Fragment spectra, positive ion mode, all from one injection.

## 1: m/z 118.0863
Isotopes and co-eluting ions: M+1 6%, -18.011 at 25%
[118.0864,100%] (precursor)
[58.0658,7%] (C3H8N+)
[59.0736,4%]
[78.0249,1%]
[72.0522,1%]
[59.0679,1%]
Interpretation: Composition C5H12NO2+; not identified further. Class: Carboxylic acids and derivatives. Observed at 1657 s. Collision energy 35.

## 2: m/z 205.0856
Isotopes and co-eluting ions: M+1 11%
[149.0233,100%] (C8H5O3+)
[190.0494,7%]
[62.0657,4%]
[57.0709,4%]
Interpretation: Composition C12H13O3+; not identified further. Observed at 1658 s. Collision energy 35.
Possible structures for C12H14O4 [M+H-H2O]+ (probability): Diethyl phthalate, CCOC(=O)c1ccccc1C(=O)OCC, p=0.27; Monobutyl phthalate, CCCCOC(=O)c1ccccc1C(=O)O, p=0.05; not listed, p=0.68

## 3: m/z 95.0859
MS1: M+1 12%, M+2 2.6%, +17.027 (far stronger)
[95.0859,100%] (precursor)
[67.0549,47%] (C5H7+)
[93.0702,10%]
[68.0500,9%]
[55.0549,3%] (C4H7+)
[91.0544,2%]
[54.0348,1%]
Interpretation: Composition C7H11+; not identified further. Observed at 1660 s. Collision energy 35.

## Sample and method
Source: Mus musculus
Mass spectrometer: Thermo Q Exactive Orbitrap
This injection: material: placenta; genotype: wild type; method: HILIC, polarity switching, 13C-glucose tracing; chromatography: HILIC; SeQuant ZIC-HILIC (150 x 2.1mm,5um)
Title: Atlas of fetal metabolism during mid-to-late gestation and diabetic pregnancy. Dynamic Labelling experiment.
